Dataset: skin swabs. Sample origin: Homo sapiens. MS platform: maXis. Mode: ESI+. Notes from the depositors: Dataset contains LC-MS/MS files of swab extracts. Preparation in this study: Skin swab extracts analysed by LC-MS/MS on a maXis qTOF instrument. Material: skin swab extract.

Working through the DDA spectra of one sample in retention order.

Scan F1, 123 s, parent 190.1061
strong (>30%): 144.1014 [C7H14NO2+] 190.1070 [C8H16NO4+ (precursor)] 172.0969 [C8H14NO3+]
medium (5-30%): 155.1154 145.1120 168.9430
Call: Composition C8H16NO4+; not identified further. Class: Carboxylic acids and derivatives. Estimated probability 0.92.

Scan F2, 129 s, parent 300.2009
strong (>30%): 283.1739 [C12H27O7+]
medium (5-30%): 133.0855 [C6H13O3+ from *CCOCCOCCO] 177.1108 284.1787
weak (<5%): 300.2002 [C12H30NO7+ (precursor)] 89.0576 239.1478
Call: Best structure, with high confidence: Hexaethylene glycol, OCCOCCOCCOCCOCCOCCO (C12H26O7, [M+NH4]+). Class: Organooxygen compounds. Estimated probability 0.96.
Ranked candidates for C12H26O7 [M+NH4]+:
- Hexaethylene glycol, OCCOCCOCCOCCOCCOCCO 0.96
- not listed 0.04

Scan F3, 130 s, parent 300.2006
strong (>30%): 283.1741 [C12H27O7+]
medium (5-30%): 133.0845 [C6H13O3+ from *CCOCCOCCO] 284.1763 300.2002 [C12H30NO7+ (precursor)] 89.0591 [C4H9O2+ from *CCOCCO]
weak (<5%): 195.1239 [C8H19O5+ from *OCCOCCOCCOCCO] 177.1097 210.1088 285.1769 188.1271
Call: Best structure, with high confidence: Hexaethylene glycol, OCCOCCOCCOCCOCCOCCO (C12H26O7, [M+NH4]+). Class: Organooxygen compounds. Estimated probability 0.95.
Ranked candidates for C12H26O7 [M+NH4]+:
- Hexaethylene glycol, OCCOCCOCCOCCOCCOCCO 0.95
- not listed 0.05

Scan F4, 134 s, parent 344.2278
strong (>30%): 327.2007 [C14H31O8+]
medium (5-30%): 328.2029 133.0857 [C6H13O3+ from *CCOCCOCCO] 344.2275 [C14H34NO8+ (precursor)] 177.1112 [C8H17O4+ from *CCOCCOCCOCCO]
weak (<5%): 89.0595 [C4H9O2+ from *CCOCCO] 221.1372
Call: Best structure, with high confidence: heptaethylene glycol, OCCOCCOCCOCCOCCOCCOCCO (C14H30O8, [M+NH4]+). Class: Organooxygen compounds. Estimated probability 0.97.
Ranked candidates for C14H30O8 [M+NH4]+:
- heptaethylene glycol, OCCOCCOCCOCCOCCOCCOCCO 0.97
- not listed 0.03

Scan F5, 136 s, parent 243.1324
strong (>30%): 197.1278 [C10H17N2O2+] 243.1306 86.0949 [C5H12N+]
medium (5-30%): 225.1211 [C11H17N2O3+] 198.1378 132.0986 129.0651 [C5H9N2O2+] 85.0394 [C3H5N2O+] 216.8493
weak (<5%): 203.1584
Call: Ion C11H19N2O4+, likely [M+H]+ of C11H18N2O4; structure open. Class: Carboxylic acids and derivatives. Estimated probability 0.82.
Ranked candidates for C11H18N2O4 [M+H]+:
- Pyroglutamylleucine, CC(C)CC(NC(=O)C1CCC(=O)N1)C(=O)O 0.43
- PyroglutamylIsoleucine, CCC(C)C(NC(=O)C1CCC(=O)N1)C(=O)O 0.09
- not listed 0.48

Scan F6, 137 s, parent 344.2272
strong (>30%): 327.2008 [C14H31O8+]
medium (5-30%): 344.2287 [C14H34NO8+ (precursor)] 328.2068 133.0857 [C6H13O3+ from *CCOCCOCCO] 89.0586 [C4H9O2+ from *CCOCCO] 177.1108 [C8H17O4+ from *CCOCCOCCOCCO]
weak (<5%): 239.1492 221.1386
Call: Best structure, with high confidence: heptaethylene glycol, OCCOCCOCCOCCOCCOCCOCCO (C14H30O8, [M+NH4]+). Estimated probability 0.97.
Ranked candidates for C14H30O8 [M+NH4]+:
- heptaethylene glycol, OCCOCCOCCOCCOCCOCCOCCO 0.97
- not listed 0.03

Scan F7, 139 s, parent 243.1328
strong (>30%): 197.1290 [C10H17N2O2+] 243.1335 [C11H19N2O4+ (precursor)]
medium (5-30%): 132.0989 86.0946 [C5H12N+] 107.0553 225.1040 186.1241 129.0748 207.1353 198.1310 85.0453 147.0719 141.0649 [C6H9N2O2+]
weak (<5%): 228.1497
Call: Ion C11H19N2O4+, likely [M+H]+ of C11H18N2O4; structure open. Class: Carboxylic acids and derivatives. Estimated probability 0.92.
Ranked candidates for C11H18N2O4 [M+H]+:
- Pyroglutamylleucine, CC(C)CC(NC(=O)C1CCC(=O)N1)C(=O)O 0.45
- PyroglutamylIsoleucine, CCC(C)C(NC(=O)C1CCC(=O)N1)C(=O)O 0.19
- 2-[(5-oxopyrrolidine-2-carbonyl)amino]hexanoic acid, CCCCC(NC(=O)C1CCC(=O)N1)C(=O)O 0.06
- not listed 0.30

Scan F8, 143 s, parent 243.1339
strong (>30%): 243.1326 [C11H19N2O4+ (precursor)] 132.1003 [C6H14NO2+] 197.1287 [C10H17N2O2+]
medium (5-30%): 86.0947 [C5H12N+] 225.1194
weak (<5%): 123.1169 [C9H15+] 132.1311 84.0461 [C4H6NO+] 133.1041 129.0656 [C5H9N2O2+] 167.1074 [C10H15O2+] 152.1047
Call: Ion C11H19N2O4+, likely [M+H]+ of C11H18N2O4; structure open. Class: Carboxylic acids and derivatives. Estimated probability 0.80.
Ranked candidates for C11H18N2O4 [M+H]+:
- 3-(5-butan-2-yl-3,6-dioxopiperazin-2-yl)propanoic acid, CCC(C)C1NC(=O)C(CCC(=O)O)NC1=O 0.07
- PyroglutamylIsoleucine, CCC(C)C(NC(=O)C1CCC(=O)N1)C(=O)O 0.06
- Pyroglutamylleucine, CC(C)CC(NC(=O)C1CCC(=O)N1)C(=O)O 0.05
- not listed 0.82
